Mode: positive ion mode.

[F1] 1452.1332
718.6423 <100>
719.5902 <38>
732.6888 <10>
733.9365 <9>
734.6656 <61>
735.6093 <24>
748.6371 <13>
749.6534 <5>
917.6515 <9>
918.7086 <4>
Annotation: Unassigned. Elutes at 55.0 min.

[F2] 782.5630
146.9819 <100> C2H5NaO4P+
184.0735 <5>
239.2366 <2>
265.2530 <2>
441.2370 <2>
467.2541 <6> C23H41NaO6P+
577.5190 <54>
599.5010 <86> C37H68NaO4+
723.4944 <28> C39H73NaO8P+ (loss of C3H9N)
782.5674 <11> C42H82NNaO8P+ (precursor)
Annotation: [M+Na]+ of PC 34:1, C42H82NO8P. Confidence 0.97. Elutes at 55.4 min.

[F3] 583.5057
91.0540 <16> C7H7+
93.0697 <26> C7H9+
95.0854 <41> C7H11+
97.0646 <21> C6H9O+
107.0854 <19> C8H11+
109.1012 <25> C8H13+
121.1012 <33> C9H13+
135.1168 <22> C10H15+
279.2683 <100> C19H35O+
583.5079 <24> C39H67O3+ (precursor)
Annotation: Tentative composition C39H67O3+. Confidence 0.51. Elutes at 55.5 min.

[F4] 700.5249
95.0854 <6> C7H11+
109.1012 <4> C8H13+
121.1013 <3> C9H13+
123.1169 <3> C9H15+
133.1014 <2> C10H13+
263.2372 <3> C18H31O+
266.2847 <11> C18H36N+
311.2586 <5>
337.2741 <100> C21H37O3+
364.2616 <17> C18H39NO4P+
Annotation: Lipid PE O-34:3 (C39H74NO7P, [M+H]+), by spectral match. Sum composition; the individual chains are not resolved. Elutes at 55.7 min.

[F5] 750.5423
91.0540 <6> C7H7+
95.0854 <6> C7H11+
119.0857 <7> C9H11+
121.1013 <6> C9H13+
133.1015 <6> C10H13+
266.2847 <10> C18H36N+
361.2744 <21> C23H37O3+
364.2616 <19> C18H39NO4P+
387.2900 <100> C25H39O3+
390.2776 <8> C20H41NO4P+
Annotation: The ion is C43H77NO7P+. Confidence 1.00. Elutes at 55.7 min.

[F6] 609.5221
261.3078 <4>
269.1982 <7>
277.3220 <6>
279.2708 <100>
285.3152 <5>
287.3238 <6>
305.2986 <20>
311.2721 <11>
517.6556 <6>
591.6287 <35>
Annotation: Unknown. Elutes at 55.8 min.

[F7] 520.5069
252.2693 <14> C17H34N+
253.2728 <9>
256.2642 <3>
264.2693 <100> C18H34N+
265.2723 <69>
282.2798 <24> C18H36NO+
283.2829 <15>
502.5000 <2>
503.5027 <3>
520.5096 <2> C34H66NO2+ (precursor)
Annotation: Cer 18:1;O2/16:0, C34H67NO3, [M+H-H2O]+; ceramide by its class-specific fragments. Elutes at 56.0 min.

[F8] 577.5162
95.0854 <53> C7H11+
97.1010 <24> C7H13+
109.1012 <38> C8H13+
121.1013 <19> C9H13+
123.1169 <19> C9H15+
135.1169 <21> C10H15+
149.1326 <11> C11H17+
239.2372 <14> C16H31O+
265.2529 <22> C18H33O+
577.5191 <100> C37H69O4+ (precursor)
Annotation: The ion is C37H69O4+. Confidence 1.00. Elutes at 56.0 min.

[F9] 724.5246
91.0540 <15> C7H7+
93.0697 <14> C7H9+
95.0854 <15> C7H11+
119.0856 <22> C9H11+
129.0547 <17> C6H9O3+
133.1014 <16> C10H13+
203.1796 <23> C15H23+
266.2845 <36> C18H36N+
361.2742 <100> C23H37O3+
364.2614 <45> C18H39NO4P+
Annotation: The ion is C41H75NO7P+. Confidence 1.00. Elutes at 56.1 min.

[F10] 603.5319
95.0854 <39> C7H11+
97.1011 <22> C7H13+
109.1012 <28> C8H13+
111.1169 <13> C8H15+
121.1013 <28> C9H13+
135.1170 <28> C10H15+
149.1328 <16> C11H17+
247.2425 <15> C18H31+
265.2530 <40> C18H33O+
603.5355 <100> C39H71O4+ (precursor)
Annotation: Likely formula C39H72O5 ([M+H-H2O]+, ion C39H71O4+). Likely class: Glycerolipids. Confidence 0.96. Elutes at 56.5 min.

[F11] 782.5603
95.0854 <4> C7H11+
109.1012 <3>
124.9999 <5>
146.9820 <80> C2H5NaO4P+
184.0735 <100>
185.0772 <4>
265.2530 <3>
467.2544 <5> C23H41NaO6P+
577.5193 <27>
599.5013 <19>
Annotation: The ion is C42H82NNaO8P+. Likely class: Glycerophospholipids. Confidence 0.97. Elutes at 56.5 min.

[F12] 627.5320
91.0542 <37> C7H7+
93.0698 <21> C7H9+
95.0855 <50> C7H11+
97.1012 <15> C7H13+
105.0700 <29> C8H9+
109.1013 <29> C8H13+
119.0858 <39> C9H11+
133.1016 <30> C10H13+
203.1800 <24> C15H23+
341.3058 <100> C21H41O3+
Annotation: Likely formula C41H72O5 ([M+H-H2O]+, ion C41H71O4+). Likely class: Glycerolipids. Confidence 0.95. Elutes at 56.7 min.

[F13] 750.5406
93.0697 <14> C7H9+
119.0856 <18> C9H11+
131.0857 <18> C10H11+
133.1014 <13> C10H13+
184.0735 <38> C5H15NO4P+
294.3160 <20> C20H40N+
359.2586 <86> C23H35O3+
364.2617 <21> C18H39NO4P+
387.2899 <100> C25H39O3+
392.2928 <35> C20H43NO4P+
Annotation: The ion is C43H77NO7P+. Confidence 1.00. Elutes at 56.8 min.

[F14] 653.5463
91.0540 <29> C7H7+
93.0697 <22> C7H9+
95.0854 <44> C7H11+
105.0698 <22> C8H9+
109.1011 <30> C8H13+
117.0700 <22> C9H9+
119.0856 <27> C9H11+
131.0857 <32> C10H11+
145.1014 <21> C11H13+
653.5504 <100> C43H73O4+ (precursor)
Annotation: The ion is C43H73O4+. Confidence 0.98. Elutes at 57.0 min.

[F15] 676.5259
95.0854 <11> C7H11+
97.1010 <3>
109.1011 <7> C8H13+
123.1169 <4> C9H15+
239.2372 <4> C16H31O+
257.2477 <12> C16H33O2+
266.2845 <26> C18H36N+
285.2429 <6> C17H33O3+
313.2739 <100> C19H37O3+
364.2615 <13> C18H39NO4P+
Annotation: Likely formula C37H74NO7P ([M+H]+, ion C37H75NO7P+). Confidence 0.99. Elutes at 57.5 min.

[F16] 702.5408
95.0854 <3>
109.1011 <3>
121.1012 <2>
135.1170 <2>
265.2529 <3>
266.2845 <7> C18H36N+
313.2740 <20> C19H37O3+
339.2897 <100> C21H39O3+
364.2615 <16> C18H39NO4P+
390.2774 <3>
Annotation: Likely formula C39H76NO7P ([M+H]+, ion C39H77NO7P+). Confidence 0.98. Elutes at 57.6 min.

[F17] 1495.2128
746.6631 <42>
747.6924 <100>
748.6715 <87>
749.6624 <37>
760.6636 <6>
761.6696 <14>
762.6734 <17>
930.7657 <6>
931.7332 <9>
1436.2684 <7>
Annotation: No annotation. Elutes at 57.7 min.

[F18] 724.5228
120.9663 <69>
121.1013 <13> C9H13+
135.1170 <13> C10H15+
145.9981 <14> C2H6NNaO3P+
164.0086 <100> C2H8NNaO4P+
279.2685 <58> C19H35O+
441.2384 <43> C21H39NaO6P+
561.5245 <34>
583.5065 <34> C37H68NaO3+
681.4835 <94> C37H71NaO7P+ (loss of C2H5N)
Annotation: Likely formula C39H76NO7P ([M+Na]+, ion C39H76NNaO7P+). Confidence 0.95. Elutes at 57.8 min.

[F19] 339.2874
93.0698 <9> C7H9+
95.0855 <26> C7H11+
97.1011 <20> C7H13+
107.0856 <10> C8H11+
109.1012 <18> C8H13+
111.1169 <9> C8H15+
121.1014 <25> C9H13+
135.1171 <24> C10H15+
149.1328 <12> C11H17+
339.2900 <100> C21H39O3+ (precursor)
Annotation: The ion is C21H39O3+. Confidence 1.00. Elutes at 57.9 min.

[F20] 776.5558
91.0540 <7> C7H7+
93.0697 <7> C7H9+
105.0699 <5> C8H9+
119.0856 <7> C9H11+
131.0857 <7> C10H11+
184.0735 <28> C5H15NO4P+
185.0773 <7>
294.3159 <14> C20H40N+
385.2741 <100> C25H37O3+
392.2928 <25> C20H43NO4P+
Annotation: The ion is C45H79NO7P+. Confidence 1.00. Elutes at 58.0 min.

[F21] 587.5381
91.0540 <26> C7H7+
93.0697 <45> C7H9+
95.0854 <100> C7H11+
97.1011 <28> C7H13+
107.0855 <32> C8H11+
109.1012 <64> C8H13+
119.0855 <29> C9H11+
121.1013 <59> C9H13+
133.1013 <28> C10H13+
135.1170 <41> C10H15+
Annotation: Tentative composition C39H71O3+. Confidence 0.71. Elutes at 58.1 min.

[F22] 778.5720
91.0540 <4> C7H7+
93.0697 <5> C7H9+
95.0853 <5> C7H11+
119.0855 <5> C9H11+
121.1013 <4>
131.0856 <4>
133.1013 <4> C10H13+
294.3157 <10> C20H40N+
387.2897 <100> C25H39O3+
392.2925 <20> C20H43NO4P+
Annotation: The ion is C45H81NO7P+. Confidence 1.00. Elutes at 58.7 min.

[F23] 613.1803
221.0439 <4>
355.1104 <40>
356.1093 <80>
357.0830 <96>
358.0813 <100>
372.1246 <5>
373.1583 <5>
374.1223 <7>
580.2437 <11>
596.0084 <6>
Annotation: No confident match or formula. Elutes at 58.8 min.

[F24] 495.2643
327.0791 <11> C18H16O4P+
328.0825 <1>
383.1420 <52> C22H24O4P+
384.1451 <9>
439.2045 <100> C26H32O4P+ (loss of C4H8)
440.2079 <22>
495.2672 <83> C30H40O4P+ (precursor)
Annotation: The ion is C30H40O4P+. Confidence 1.00. Elutes at 58.9 min.

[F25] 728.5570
95.0854 <11> C7H11+
109.1012 <8> C8H13+
121.1013 <5> C9H13+
266.2846 <6> C18H36N+
294.3159 <12> C20H40N+
337.2743 <100> C21H37O3+
339.2897 <36> C21H39O3+
364.2616 <9> C18H39NO4P+
365.3053 <37> C23H41O3+
392.2928 <18> C20H43NO4P+
Annotation: Likely formula C41H78NO7P ([M+H]+, ion C41H79NO7P+). Likely class: Glycerophospholipids. Confidence 0.99. Elutes at 58.9 min.

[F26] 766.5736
184.0735 <33> C5H15NO4P+
203.1796 <12> C15H23+
308.3314 <7> C21H42N+
361.2741 <100> C23H37O3+
375.2895 <9> C24H39O3+
378.2773 <10> C19H41NO4P+
389.3052 <56> C25H41O3+
406.3086 <33> C21H45NO4P+
668.4751 <13> C38H69O7P+•
707.4997 <19> C41H72O7P+ (loss of C3H9N)
Annotation: The ion is C44H81NO7P+. Confidence 1.00. Elutes at 59.2 min.

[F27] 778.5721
91.0540 <6> C7H7+
93.0697 <7> C7H9+
95.0854 <5> C7H11+
119.0856 <6> C9H11+
133.1014 <5> C10H13+
184.0735 <10> C5H15NO4P+
294.3158 <12> C20H40N+
359.2587 <10> C23H35O3+
387.2899 <100> C25H39O3+
392.2927 <22> C20H43NO4P+
Annotation: The ion is C45H81NO7P+. Confidence 1.00. Elutes at 59.8 min.

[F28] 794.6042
164.0086 <18>
184.0735 <100> C5H15NO4P+
262.2534 <10> C18H32N+
589.5559 <13> C39H73O3+
611.5388 <10> C41H71O3+
631.5664 <12> C41H75O4+
653.5467 <31> C36H78O7P+
735.5301 <52> C43H76O7P+ (loss of C3H9N)
751.5245 <10>
794.6039 <17> C46H85NO7P+ (precursor)
Annotation: [M+H]+ of PC O-38:5, C46H84NO7P. Confidence 0.91. Elutes at 60.0 min.

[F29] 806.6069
93.0697 <17> C7H9+
95.0854 <25> C7H11+
107.0854 <15> C8H11+
109.1011 <13> C8H13+
121.1013 <20> C9H13+
184.0735 <100> C5H15NO4P+
185.0771 <13>
292.3001 <31> C20H38N+
390.2772 <20> C20H41NO4P+
417.3368 <63> C27H45O3+
Annotation: The ion is C47H85NO7P+. Confidence 0.92. Elutes at 60.2 min.

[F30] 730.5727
266.2791 <3>
313.3214 <1>
339.3270 <7> C22H43O2+
364.3002 <100> C26H38N+
367.3221 <34> C23H43O3+
392.2850 <32>
418.3506 <5>
589.5733 <2>
712.6136 <18>
Annotation: The ion is C41H81NO7P+. Confidence 0.94. Elutes at 60.3 min.

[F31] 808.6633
184.0735 <4>
252.2689 <20> C17H34N+
264.2688 <100> C18H34N+
265.2722 <6>
266.2844 <3>
282.2794 <11> C18H36NO+
616.6036 <4>
628.6033 <13> C42H78NO2+
630.6185 <6> C42H80NO2+
646.6137 <3>
Annotation: Fragments are those of a hexosylceramide. Mass fits HexCer 18:1;O2/24:2, C48H89NO8, as [M+H]+. Elutes at 60.5 min.

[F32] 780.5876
294.3583 <3>
389.4141 <42> C28H53+
392.3314 <100> C28H42N+
392.9482 <3>
418.3488 <1>
512.3843 <2>
639.6437 <5>
762.6885 <12>
Annotation: The ion is C45H83NO7P+. Likely class: Glycerophospholipids. Confidence 0.94. Elutes at 60.6 min.

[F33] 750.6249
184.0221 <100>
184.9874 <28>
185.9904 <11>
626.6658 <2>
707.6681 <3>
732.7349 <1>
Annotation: Unassigned. Elutes at 60.7 min.

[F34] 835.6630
146.9821 <12> C2H5NaO4P+
184.0736 <3>
612.6088 <3>
630.6198 <2>
652.6013 <100>
653.6055 <18>
776.5944 <40> C44H84NNaO6P+ (loss of C3H9N)
777.5981 <8>
835.6689 <3> C47H93N2NaO6P+ (precursor)
Annotation: Likely formula C47H93N2O6P ([M+Na]+, ion C47H93N2NaO6P+). Likely class: Sphingolipids. Confidence 0.96. Elutes at 60.9 min.

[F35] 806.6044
91.0541 <11> C7H7+
95.0854 <11> C7H11+
119.0856 <16> C9H11+
129.0548 <11> C6H9O3+
133.1014 <11> C10H13+
203.1797 <19> C15H23+
348.3631 <21> C24H46N+
361.2743 <100> C23H37O3+
387.2898 <19> C25H39O3+
446.3401 <44> C24H49NO4P+
Annotation: The ion is C47H85NO7P+. Likely class: Glycerophospholipids. Confidence 0.97. Elutes at 61.2 min.

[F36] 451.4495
95.0854 <66> C7H11+
97.1010 <45> C7H13+
109.1011 <52> C8H13+
111.1168 <23> C8H15+
123.1169 <31> C9H15+
135.1170 <17> C10H15+
139.1120 <16> C9H15O+
149.1327 <15> C11H17+
397.4041 <100> C26H53O2+ (loss of C4H6)
451.4515 <72> C30H59O2+ (precursor)
Annotation: Level 4: C30H59O2+. Elutes at 61.4 min.

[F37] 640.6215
95.0854 <2> C7H11+
109.1012 <1> C8H13+
254.2847 <3> C17H36N+
266.2846 <22> C18H36N+
284.2950 <32> C18H38NO+
302.3060 <2> C18H40NO2+
338.3421 <2> C22H44NO+
356.3529 <10> C22H46NO2+
604.6038 <10> C40H78NO2+ (loss of 2 H2O)
622.6141 <100> C40H80NO3+ (loss of H2O)
Annotation: C40H81NO4, seen as [M+H]+: Cer 40:0;O3. Elutes at 61.4 min.

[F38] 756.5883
95.0855 <11> C7H11+
109.1012 <9> C8H13+
337.2745 <100> C21H37O3+
339.2900 <15> C21H39O3+
364.2619 <9> C18H39NO4P+
365.3055 <80> C23H41O3+
367.3213 <25> C23H43O3+
392.2932 <18> C20H43NO4P+
393.3372 <55> C25H45O3+
420.3246 <18> C22H47NO4P+
Annotation: The ion is C43H83NO7P+. Likely class: Glycerophospholipids. Confidence 1.00. Elutes at 61.6 min.

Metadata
Source: Homo sapiens
Mass spectrometer: LTQ Orbitrap Velos
Time: 7 hours
Method: lipidomics, positive mode
Material: Calu-3 2B4 cells
Treatment: MERS-CoV delta16 mutant infection
Data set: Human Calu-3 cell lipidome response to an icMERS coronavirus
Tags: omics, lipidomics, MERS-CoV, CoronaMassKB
